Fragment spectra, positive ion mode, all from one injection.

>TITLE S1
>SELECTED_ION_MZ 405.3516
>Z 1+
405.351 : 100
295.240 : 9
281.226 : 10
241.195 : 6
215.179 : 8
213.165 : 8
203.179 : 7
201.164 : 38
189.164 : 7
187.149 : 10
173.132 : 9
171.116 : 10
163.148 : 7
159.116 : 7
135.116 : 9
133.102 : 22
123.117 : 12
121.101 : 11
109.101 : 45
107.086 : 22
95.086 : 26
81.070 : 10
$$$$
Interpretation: The ion is C30H45+. Elutes at 454 s.
Annotated peaks: 81.070 C6H9+; 95.086 C7H11+; 107.086 C8H11+; 109.101 C8H13+; 121.101 C9H13+; 123.117 C9H15+; 133.102 C10H13+; 135.116 C10H15+; 159.116 C12H15+; 163.148 C12H19+; 173.132 C13H17+; 187.149 C14H19+; 189.164 C14H21+; 201.164 C15H21+; 203.179 C15H23+; 213.165 C16H21+ (loss of C14H24); 241.195 C18H25+ (loss of C12H20); 281.226 C21H29+ (loss of C9H16); 405.351 C30H45+ (precursor)

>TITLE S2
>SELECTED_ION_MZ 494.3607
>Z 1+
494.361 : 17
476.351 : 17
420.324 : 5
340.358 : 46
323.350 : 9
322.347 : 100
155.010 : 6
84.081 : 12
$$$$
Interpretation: [M+H]+ of LPE O-20:1, C25H52NO6P; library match, given at the level the spectrum supports. Belongs to ether lysophosphatidylethanolamine. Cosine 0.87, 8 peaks. Elutes at 459 s.
Annotated peaks: 155.010 C3H8O5P+; 322.347 C22H44N+ (loss of C3H9O6P); 340.358 C22H46NO+ (loss of C3H7O5P); 420.324 C22H47NO4P+ (loss of C3H6O2); 476.351 C25H51NO5P+ (loss of H2O); 494.361 C25H53NO6P+ (precursor)

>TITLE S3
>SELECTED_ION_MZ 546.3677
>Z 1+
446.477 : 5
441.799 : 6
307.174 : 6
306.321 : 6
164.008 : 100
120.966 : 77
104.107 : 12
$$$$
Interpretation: Unknown. Elutes at 460 s.

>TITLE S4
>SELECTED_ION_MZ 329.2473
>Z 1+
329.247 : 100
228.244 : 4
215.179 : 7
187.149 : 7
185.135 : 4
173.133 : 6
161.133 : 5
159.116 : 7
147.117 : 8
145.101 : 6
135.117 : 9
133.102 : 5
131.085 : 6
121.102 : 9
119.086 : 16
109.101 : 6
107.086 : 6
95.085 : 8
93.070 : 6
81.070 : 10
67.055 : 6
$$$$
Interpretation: The ion is C22H33O2+. Class: Fatty Acyls. Elutes at 466 s.
Annotated peaks: 67.055 C5H7+; 81.070 C6H9+; 93.070 C7H9+; 95.085 C7H11+; 107.086 C8H11+; 109.101 C8H13+; 119.086 C9H11+; 121.102 C9H13+; 131.085 C10H11+ (loss of C12H22O2); 133.102 C10H13+ (loss of C12H20O2); 135.117 C10H15+ (loss of C12H18O2); 145.101 C11H13+ (loss of C11H20O2); 147.117 C11H15+ (loss of C11H18O2); 159.116 C12H15+ (loss of C10H18O2); 161.133 C12H17+ (loss of C10H16O2); 173.133 C13H17+ (loss of C9H16O2); 187.149 C14H19+ (loss of C8H14O2); 215.179 C16H23+ (loss of C6H10O2); 329.247 C22H33O2+ (precursor)

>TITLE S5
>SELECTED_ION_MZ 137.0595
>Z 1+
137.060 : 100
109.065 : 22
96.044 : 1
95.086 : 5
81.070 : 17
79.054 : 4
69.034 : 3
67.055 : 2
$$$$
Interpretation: The ion is C8H9O2+. Elutes at 471 s.
Annotated peaks: 67.055 C5H7+ (loss of C3H2O2); 69.034 C4H5O+ (loss of C4H4O); 79.054 C6H7+ (loss of C2H2O2); 81.070 C6H9+ (loss of C2O2); 109.065 C7H9O+ (loss of CO); 137.060 C8H9O2+ (precursor)

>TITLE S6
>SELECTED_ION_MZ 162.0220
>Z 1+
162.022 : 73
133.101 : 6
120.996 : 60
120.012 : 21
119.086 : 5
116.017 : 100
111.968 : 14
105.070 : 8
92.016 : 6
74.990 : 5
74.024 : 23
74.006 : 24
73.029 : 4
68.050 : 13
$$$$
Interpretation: The ion is C5H8NO3S+. Class: Carboxylic acids and derivatives. Elutes at 472 s.
Annotated peaks: 68.050 C4H6N+ (loss of CH2O3S); 73.029 C3H5O2+ (loss of C2H3NOS); 74.006 C2H4NS+ (loss of C3H4O3); 74.024 C2H4NO2+ (loss of C3H4OS); 74.990 C2H3OS+ (loss of C3H5NO2); 92.016 C2H6NOS+ (loss of C3H2O2); 116.017 C4H6NOS+ (loss of CH2O2); 120.012 C3H6NO2S+ (loss of C2H2O); 120.996 C3H5O3S+ (loss of C2H3N); 162.022 C5H8NO3S+ (precursor)

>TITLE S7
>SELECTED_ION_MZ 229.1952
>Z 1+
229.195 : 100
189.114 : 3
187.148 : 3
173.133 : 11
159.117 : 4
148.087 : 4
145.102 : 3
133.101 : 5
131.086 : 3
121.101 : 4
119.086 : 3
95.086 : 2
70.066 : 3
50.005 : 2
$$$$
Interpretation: Precursor ion composition C17H25+; no structure assigned. Elutes at 477 s.
Annotated peaks: 95.086 C7H11+ (loss of C10H14); 119.086 C9H11+ (loss of C8H14); 121.101 C9H13+ (loss of C8H12); 131.086 C10H11+ (loss of C7H14); 133.101 C10H13+ (loss of C7H12); 145.102 C11H13+ (loss of C6H12); 159.117 C12H15+ (loss of C5H10); 173.133 C13H17+ (loss of C4H8); 187.148 C14H19+ (loss of C3H6); 229.195 C17H25+ (precursor)

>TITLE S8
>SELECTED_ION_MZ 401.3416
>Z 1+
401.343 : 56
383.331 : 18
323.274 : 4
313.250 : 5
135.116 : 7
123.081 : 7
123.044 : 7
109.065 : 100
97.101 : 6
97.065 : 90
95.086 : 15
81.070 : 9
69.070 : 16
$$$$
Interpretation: The ion is C27H45O2+. Class: Steroids and steroid derivatives. Elutes at 477 s.
Annotated peaks: 69.070 C5H9+; 81.070 C6H9+; 95.086 C7H11+; 97.065 C6H9O+; 97.101 C7H13+; 109.065 C7H9O+; 123.044 C7H7O2+; 123.081 C8H11O+; 135.116 C10H15+; 323.274 C24H35+ (loss of C3H10O2); 383.331 C27H43O+ (loss of H2O); 401.343 C27H45O2+ (precursor)

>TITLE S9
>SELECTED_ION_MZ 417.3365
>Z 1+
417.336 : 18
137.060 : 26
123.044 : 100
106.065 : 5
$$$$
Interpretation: The ion is C27H45O3+. Elutes at 482 s.
Annotated peaks: 123.044 C7H7O2+; 137.060 C8H9O2+; 417.336 C27H45O3+ (precursor)

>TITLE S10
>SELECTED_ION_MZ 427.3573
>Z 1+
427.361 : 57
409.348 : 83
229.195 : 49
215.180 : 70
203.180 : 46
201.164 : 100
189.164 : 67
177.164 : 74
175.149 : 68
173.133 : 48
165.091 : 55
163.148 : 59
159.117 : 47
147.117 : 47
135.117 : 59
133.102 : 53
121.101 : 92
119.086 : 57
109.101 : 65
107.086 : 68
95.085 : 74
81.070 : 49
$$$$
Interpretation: Not annotated. Elutes at 483 s.

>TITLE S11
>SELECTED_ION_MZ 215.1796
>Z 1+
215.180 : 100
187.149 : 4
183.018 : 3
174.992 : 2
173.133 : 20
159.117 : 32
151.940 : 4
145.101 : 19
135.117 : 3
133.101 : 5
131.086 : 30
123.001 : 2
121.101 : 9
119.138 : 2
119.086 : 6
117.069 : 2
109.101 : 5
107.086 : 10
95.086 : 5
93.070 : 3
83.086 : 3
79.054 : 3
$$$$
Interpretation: The ion is C16H23+. Elutes at 484 s.
Annotated peaks: 79.054 C6H7+ (loss of C10H16); 83.086 C6H11+ (loss of C10H12); 93.070 C7H9+ (loss of C9H14); 95.086 C7H11+ (loss of C9H12); 107.086 C8H11+ (loss of C8H12); 109.101 C8H13+ (loss of C8H10); 117.069 C9H9+ (loss of C7H14); 119.086 C9H11+ (loss of C7H12); 121.101 C9H13+ (loss of C7H10); 131.086 C10H11+ (loss of C6H12); 133.101 C10H13+ (loss of C6H10); 135.117 C10H15+ (loss of C6H8); 145.101 C11H13+ (loss of C5H10); 159.117 C12H15+ (loss of C4H8); 173.133 C13H17+ (loss of C3H6); 187.149 C14H19+ (loss of C2H4); 215.180 C16H23+ (precursor)

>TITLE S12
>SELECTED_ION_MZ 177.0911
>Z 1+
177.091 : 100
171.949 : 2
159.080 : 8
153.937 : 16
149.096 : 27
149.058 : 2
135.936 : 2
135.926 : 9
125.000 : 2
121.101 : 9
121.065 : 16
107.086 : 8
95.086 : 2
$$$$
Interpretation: The ion is C11H13O2+. Elutes at 492 s.
Ranked candidates for C11H12O2 [M+H]+: 3-(4-methoxyphenyl)-2-methylprop-2-enal, COc1ccc(C=C(C)C=O)cc1: 0.14; something else: 0.86
Annotated peaks: 95.086 C7H11+ (loss of C4H2O2); 107.086 C8H11+ (loss of C3H2O2); 121.065 C8H9O+ (loss of C3H4O); 121.101 C9H13+ (loss of C2O2); 149.096 C10H13O+ (loss of CO); 159.080 C11H11O+ (loss of H2O); 177.091 C11H13O2+ (precursor)

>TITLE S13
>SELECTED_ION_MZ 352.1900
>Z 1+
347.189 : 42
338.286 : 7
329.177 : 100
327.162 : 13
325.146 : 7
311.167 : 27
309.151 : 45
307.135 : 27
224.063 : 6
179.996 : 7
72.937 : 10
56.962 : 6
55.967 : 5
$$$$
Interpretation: No confident match or formula. Elutes at 494 s.

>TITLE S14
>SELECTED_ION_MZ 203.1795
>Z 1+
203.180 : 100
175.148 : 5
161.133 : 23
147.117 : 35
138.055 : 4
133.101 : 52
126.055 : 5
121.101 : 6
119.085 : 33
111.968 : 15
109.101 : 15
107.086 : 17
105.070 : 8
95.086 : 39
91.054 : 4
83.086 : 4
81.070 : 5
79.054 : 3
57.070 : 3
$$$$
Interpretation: The ion is C15H23+. Elutes at 495 s.
Annotated peaks: 57.070 C4H9+ (loss of C11H14); 79.054 C6H7+ (loss of C9H16); 81.070 C6H9+ (loss of C9H14); 83.086 C6H11+ (loss of C9H12); 91.054 C7H7+ (loss of C8H16); 95.086 C7H11+ (loss of C8H12); 105.070 C8H9+ (loss of C7H14); 107.086 C8H11+ (loss of C7H12); 109.101 C8H13+ (loss of C7H10); 119.085 C9H11+ (loss of C6H12); 121.101 C9H13+ (loss of C6H10); 133.101 C10H13+ (loss of C5H10); 147.117 C11H15+ (loss of C4H8); 161.133 C12H17+ (loss of C3H6); 175.148 C13H19+ (loss of C2H4); 203.180 C15H23+ (precursor)

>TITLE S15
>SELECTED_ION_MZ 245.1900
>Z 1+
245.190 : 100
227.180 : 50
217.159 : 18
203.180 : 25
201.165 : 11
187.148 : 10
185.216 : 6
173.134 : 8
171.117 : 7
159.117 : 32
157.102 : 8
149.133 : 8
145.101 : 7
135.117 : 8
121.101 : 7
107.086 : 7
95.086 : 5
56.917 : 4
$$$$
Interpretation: The ion is C17H25O+. Elutes at 496 s.
Annotated peaks: 95.086 C7H11+ (loss of C10H14O); 107.086 C8H11+ (loss of C9H14O); 121.101 C9H13+ (loss of C8H12O); 135.117 C10H15+ (loss of C7H10O); 145.101 C11H13+ (loss of C6H12O); 149.133 C11H17+ (loss of C6H8O); 157.102 C12H13+ (loss of C5H12O); 159.117 C12H15+ (loss of C5H10O); 171.117 C13H15+ (loss of C4H10O); 173.134 C13H17+ (loss of C4H8O); 187.148 C14H19+ (loss of C3H6O); 201.165 C15H21+ (loss of C2H4O); 203.180 C15H23+ (loss of C2H2O); 217.159 C15H21O+ (loss of C2H4); 227.180 C17H23+ (loss of H2O); 245.190 C17H25O+ (precursor)

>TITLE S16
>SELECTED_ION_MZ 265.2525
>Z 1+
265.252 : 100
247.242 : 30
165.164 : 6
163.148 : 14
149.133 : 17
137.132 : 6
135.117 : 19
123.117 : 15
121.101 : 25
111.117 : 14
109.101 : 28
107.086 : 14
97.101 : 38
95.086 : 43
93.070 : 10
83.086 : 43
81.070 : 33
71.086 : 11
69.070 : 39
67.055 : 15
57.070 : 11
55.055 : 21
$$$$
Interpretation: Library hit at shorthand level: FA 18:1 | C18H34O2 | [M+H-H2O]+. The chain is known only by its carbons and double bonds. (fatty acid). Elutes at 504 s.
Annotated peaks: 55.055 C4H7+; 57.070 C4H9+; 67.055 C5H7+ (loss of C13H26O); 69.070 C5H9+ (loss of C13H24O); 71.086 C5H11+ (loss of C13H22O); 81.070 C6H9+ (loss of C12H24O); 83.086 C6H11+ (loss of C12H22O); 93.070 C7H9+ (loss of C11H24O); 95.086 C7H11+ (loss of C11H22O); 97.101 C7H13+ (loss of C11H20O); 107.086 C8H11+ (loss of C10H22O); 109.101 C8H13+ (loss of C10H20O); 111.117 C8H15+ (loss of C10H18O); 121.101 C9H13+ (loss of C9H20O); 123.117 C9H15+ (loss of C9H18O); 135.117 C10H15+ (loss of C8H18O); 137.132 C10H17+ (loss of C8H16O); 149.133 C11H17+ (loss of C7H16O); 163.148 C12H19+ (loss of C6H14O); 165.164 C12H21+ (loss of C6H12O); 247.242 C18H31+ (loss of H2O); 265.252 C18H33O+ (precursor)

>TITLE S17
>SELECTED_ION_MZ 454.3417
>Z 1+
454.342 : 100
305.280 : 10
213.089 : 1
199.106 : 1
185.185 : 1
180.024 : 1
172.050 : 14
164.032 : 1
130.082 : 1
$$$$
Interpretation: No confident match or formula. Elutes at 509 s.

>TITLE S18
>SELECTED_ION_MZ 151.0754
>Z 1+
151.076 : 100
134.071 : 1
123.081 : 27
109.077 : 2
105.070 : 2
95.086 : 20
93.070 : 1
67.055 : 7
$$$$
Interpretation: The ion is C9H11O2+. Elutes at 510 s.
Annotated peaks: 67.055 C5H7+ (loss of C4H4O2); 93.070 C7H9+ (loss of C2H2O2); 95.086 C7H11+ (loss of C2O2); 105.070 C8H9+ (loss of CH2O2); 123.081 C8H11O+ (loss of CO); 151.076 C9H11O2+ (precursor)

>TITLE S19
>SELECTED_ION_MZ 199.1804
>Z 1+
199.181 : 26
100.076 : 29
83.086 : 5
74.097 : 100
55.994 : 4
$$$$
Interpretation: Ion C11H23N2O+, likely [M+H]+ of C11H22N2O; structure open. Class: Organic carbonic acids and derivatives. Elutes at 518 s.
Ranked candidates for C11H22N2O [M+H]+: 3-cyclohexyl-1,1-diethylurea, CCN(CC)C(=O)NC1CCCCC1: 0.20; something else: 0.80
Annotated peaks: 74.097 C4H12N+ (loss of C7H11NO); 83.086 C6H11+ (loss of C5H12N2O); 100.076 C5H10NO+ (loss of C6H13N); 199.181 C11H23N2O+ (precursor)

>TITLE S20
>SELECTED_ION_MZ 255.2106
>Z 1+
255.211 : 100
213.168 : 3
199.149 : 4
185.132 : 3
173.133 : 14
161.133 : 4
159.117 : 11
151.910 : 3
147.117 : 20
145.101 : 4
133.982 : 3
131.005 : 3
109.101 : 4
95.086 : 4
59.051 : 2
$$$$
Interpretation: The ion is C19H27+. Elutes at 526 s.
Ranked candidates for C19H30O2 [M+H-2H2O]+: CC12CCC3C(CCC4CC(O)CCC43C)C1=CCC2O: 0.07; CC12C=CCC1C1C(O)CC3CC(O)CCC3(C)C1CC2: 0.05; something else: 0.88
Annotated peaks: 95.086 C7H11+ (loss of C12H16); 109.101 C8H13+ (loss of C11H14); 145.101 C11H13+ (loss of C8H14); 147.117 C11H15+ (loss of C8H12); 159.117 C12H15+ (loss of C7H12); 161.133 C12H17+ (loss of C7H10); 173.133 C13H17+ (loss of C6H10); 185.132 C14H17+ (loss of C5H10); 199.149 C15H19+ (loss of C4H8); 255.211 C19H27+ (precursor)

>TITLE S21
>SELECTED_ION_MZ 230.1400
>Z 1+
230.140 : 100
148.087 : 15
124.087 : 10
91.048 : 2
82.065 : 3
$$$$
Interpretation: The ion is C12H16N5+. Elutes at 527 s.
Annotated peaks: 82.065 C5H8N+ (loss of C7H8N4); 124.087 C6H10N3+ (loss of C6H6N2); 148.087 C8H10N3+ (loss of C4H6N2); 230.140 C12H16N5+ (precursor)

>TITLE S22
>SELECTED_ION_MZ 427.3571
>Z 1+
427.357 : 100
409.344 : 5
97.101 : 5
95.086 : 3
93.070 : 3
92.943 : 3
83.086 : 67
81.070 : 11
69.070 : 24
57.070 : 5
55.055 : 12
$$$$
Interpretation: The ion is C29H47O2+. Class: Steroids and steroid derivatives. Elutes at 546 s.
Annotated peaks: 55.055 C4H7+; 57.070 C4H9+; 69.070 C5H9+; 81.070 C6H9+; 83.086 C6H11+; 93.070 C7H9+; 95.086 C7H11+; 97.101 C7H13+; 427.357 C29H47O2+ (precursor)

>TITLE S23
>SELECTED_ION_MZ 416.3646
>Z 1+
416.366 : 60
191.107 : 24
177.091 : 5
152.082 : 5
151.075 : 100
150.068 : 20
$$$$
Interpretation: Unknown. Elutes at 593 s.

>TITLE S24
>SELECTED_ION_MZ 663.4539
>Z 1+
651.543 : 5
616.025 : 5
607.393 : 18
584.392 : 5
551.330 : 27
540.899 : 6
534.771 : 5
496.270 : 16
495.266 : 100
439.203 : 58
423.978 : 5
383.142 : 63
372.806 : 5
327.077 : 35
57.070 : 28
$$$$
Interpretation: Unknown. Elutes at 634 s.

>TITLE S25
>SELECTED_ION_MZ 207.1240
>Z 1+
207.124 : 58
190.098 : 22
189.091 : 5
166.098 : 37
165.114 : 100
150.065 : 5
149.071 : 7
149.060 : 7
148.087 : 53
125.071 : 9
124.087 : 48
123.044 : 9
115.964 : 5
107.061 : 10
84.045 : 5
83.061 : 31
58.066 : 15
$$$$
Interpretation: The ion is C10H15N4O+. Elutes at 707 s.
Annotated peaks: 58.066 C3H8N+ (loss of C7H7N3O); 83.061 C4H7N2+ (loss of C6H8N2O); 84.045 C4H6NO+ (loss of C6H9N3); 107.061 C6H7N2+ (loss of C4H8N2O); 124.087 C6H10N3+ (loss of C4H5NO); 125.071 C6H9N2O+ (loss of C4H6N2); 148.087 C8H10N3+ (loss of C2H5NO); 149.071 C8H9N2O+ (loss of C2H6N2); 150.065 C7H8N3O+ (loss of C3H7N); 165.114 C8H13N4+ (loss of C2H2O); 166.098 C8H12N3O+ (loss of C2H3N); 190.098 C10H12N3O+ (loss of NH3); 207.124 C10H15N4O+ (precursor)

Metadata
Organism: Mus musculus
Mass spectrometer: Q Exactive
Strain: C57BL/6N
Treatment: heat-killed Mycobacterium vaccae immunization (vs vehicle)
Setting: normal light:dark cycle
Social defeat: SD
Latitude and longitude as deposited: 40.10 N, 107.25 W
Method: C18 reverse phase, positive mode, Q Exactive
Material: feces
Time: day -1
Title: ONR Primary - Stool
Keywords: GNPS, stool, sleep, metabolomics
